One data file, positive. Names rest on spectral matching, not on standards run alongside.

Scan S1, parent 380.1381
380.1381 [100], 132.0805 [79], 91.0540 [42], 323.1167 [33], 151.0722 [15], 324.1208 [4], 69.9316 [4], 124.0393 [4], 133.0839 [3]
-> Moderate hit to Benzomalvin B, CN1C(=O)c2ccccc2-n2c(nc3ccccc3c2=O)C1=Cc1ccccc1; C24H17N3O2 as [M+H]+. The formula is firmer than the structure. Compound class: Organoheterocyclic compounds > Pyrimidodiazepines. Retention 0.5 min.
Peak assignments: 380.1381: C24H18N3O2+ (precursor); 323.1167: C22H15N2O+ loss of C2H3NO; 132.0805: C9H10N+; 91.0540: C7H7+

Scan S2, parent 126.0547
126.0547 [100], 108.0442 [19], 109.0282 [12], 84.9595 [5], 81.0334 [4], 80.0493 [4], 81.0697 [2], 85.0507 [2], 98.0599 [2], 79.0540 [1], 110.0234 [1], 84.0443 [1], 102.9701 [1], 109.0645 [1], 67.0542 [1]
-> Ion formula C6H8NO2+; adduct and structure open. (p = 0.99). Retention 0.6 min.
Peak assignments: 126.0547: C6H8NO2+ (precursor); 110.0234: C5H4NO2+ loss of CH4; 109.0282: C6H5O2+ loss of NH3; 108.0442: C6H6NO+ loss of H2O; 98.0599: C5H8NO+ loss of CO; 84.0443: C4H6NO+ loss of C2H2O; 81.0334: C5H5O+ loss of CH3NO; 80.0493: C5H6N+ loss of CH2O2; 67.0542: C5H7+ loss of CHNO2

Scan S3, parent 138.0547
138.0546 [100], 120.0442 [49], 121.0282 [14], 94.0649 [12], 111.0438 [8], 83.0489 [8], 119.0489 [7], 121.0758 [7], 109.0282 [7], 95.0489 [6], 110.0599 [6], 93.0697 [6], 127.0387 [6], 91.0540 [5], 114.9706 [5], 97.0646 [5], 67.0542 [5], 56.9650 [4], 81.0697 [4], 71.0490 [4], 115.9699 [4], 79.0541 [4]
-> Ion formula C7H8NO2+; adduct and structure open. (p = 1.00). Retention 0.6 min.
Peak assignments: 138.0546: C7H8NO2+ (precursor); 121.0282: C7H5O2+ loss of NH3; 120.0442: C7H6NO+ loss of H2O; 111.0438: C6H7O2+ loss of HCN; 110.0599: C6H8NO+ loss of CO; 109.0282: C6H5O2+ loss of CH3N; 95.0489: C6H7O+ loss of HNCO; 94.0649: C6H8N+ loss of CO2; 83.0489: C5H7O+ loss of C2HNO; 79.0541: C6H7+ loss of CHNO2; 71.0490: C4H7O+ loss of C3HNO; 67.0542: C5H7+ loss of C2HNO2

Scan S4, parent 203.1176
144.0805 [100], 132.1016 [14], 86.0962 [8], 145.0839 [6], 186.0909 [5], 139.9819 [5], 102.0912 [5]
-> C12H15N2O+; most likely C12H14N2O as [M+H]+. No structure assigned. Class: Indoles and derivatives. (p = 0.95). Retention 0.6 min.
Candidates for C12H14N2O [M+H]+, with the chance of each: 19% N-Acetyltryptamine, CC(=O)NCCc1c[nH]c2ccccc12; 81% something else
Peak assignments: 186.0909: C12H12NO+ loss of NH3; 144.0805: C10H10N+ loss of C2H5NO

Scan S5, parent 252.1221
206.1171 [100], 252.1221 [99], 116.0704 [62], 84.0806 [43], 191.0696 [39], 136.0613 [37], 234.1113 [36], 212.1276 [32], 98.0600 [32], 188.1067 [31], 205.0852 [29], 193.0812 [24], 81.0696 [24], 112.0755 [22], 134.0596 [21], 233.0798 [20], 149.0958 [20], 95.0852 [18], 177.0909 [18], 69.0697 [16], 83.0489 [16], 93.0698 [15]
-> C13H18NO4+; most likely C13H17NO4 as [M+H]+. No structure assigned. (p = 0.77). Retention 0.7 min.
Peak assignments: 252.1221: C13H18NO4+ (precursor); 234.1113: C13H16NO3+ loss of H2O; 206.1171: C12H16NO2+ loss of CH2O2; 205.0852: C12H13O3+ loss of CH5NO; 191.0696: C11H11O3+ loss of C2H7NO; 188.1067: C12H14NO+ loss of CH2O2 + H2O; 177.0909: C11H13O2+ loss of C2H5NO2; 149.0958: C10H13O+; 134.0596: C8H8NO+; 116.0704: C5H10NO2+; 112.0755: C6H10NO+; 98.0600: C5H8NO+; 95.0852: C7H11+; 93.0698: C7H9+; 84.0806: C5H10N+; 83.0489: C5H7O+; 81.0696: C6H9+; 69.0697: C5H9+

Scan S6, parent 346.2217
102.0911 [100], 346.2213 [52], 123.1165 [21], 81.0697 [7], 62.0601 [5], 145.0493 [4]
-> C17H32NO6+; most likely C17H31NO6 as [M+H]+. No structure assigned. (p = 0.97). Retention 0.8 min.
Candidates for C17H31NO6 [M+H]+, with the chance of each: 16% CC1(C)CC(OC(=O)CCC(=O)OCCO)CC(C)(C)N1CCO (in silico); 5% CC1(C)CC(OCCOC(=O)CCC(=O)O)CC(C)(C)N1CCO (in silico); 79% something else
Peak assignments: 346.2213: C17H32NO6+ (precursor); 145.0493: C6H9O4+; 123.1165: C9H15+; 102.0911: C5H12NO+; 81.0697: C6H9+; 62.0601: C2H8NO+

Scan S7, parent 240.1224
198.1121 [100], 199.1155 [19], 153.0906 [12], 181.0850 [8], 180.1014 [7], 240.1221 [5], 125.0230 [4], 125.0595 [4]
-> C12H18NO4+; most likely C12H17NO4 as [M+H]+. No structure assigned. (p = 0.95). Retention 1.1 min.
Peak assignments: 240.1221: C12H18NO4+ (precursor); 198.1121: C10H16NO3+ loss of C2H2O; 181.0850: C10H13O3+ loss of C2H5NO; 180.1014: C10H14NO2+ loss of C2H4O2; 153.0906: C9H13O2+ loss of C3H5NO2; 125.0595: C7H9O2+; 125.0230: C6H5O3+

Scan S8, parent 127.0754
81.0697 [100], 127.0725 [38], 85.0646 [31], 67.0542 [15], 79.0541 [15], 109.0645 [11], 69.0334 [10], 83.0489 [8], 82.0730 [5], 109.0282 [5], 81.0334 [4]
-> Ion formula C7H11O2+; adduct and structure open. (p = 1.00). Retention 1.1 min.
Peak assignments: 109.0645: C7H9O+ loss of H2O; 85.0646: C5H9O+ loss of C2H2O; 83.0489: C5H7O+ loss of C2H4O; 81.0697: C6H9+ loss of CH2O2; 81.0334: C5H5O+ loss of C2H6O; 79.0541: C6H7+ loss of CH4O2; 69.0334: C4H5O+ loss of C3H6O; 67.0542: C5H7+ loss of C2H4O2

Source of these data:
Organism: Alternaria
Instrument: Q Exactive
Sample: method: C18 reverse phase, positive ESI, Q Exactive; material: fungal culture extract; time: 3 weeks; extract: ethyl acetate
Dataset: Chemical and Genetic Fungal Diversity
Tags: LCMS, ALTERNARIA
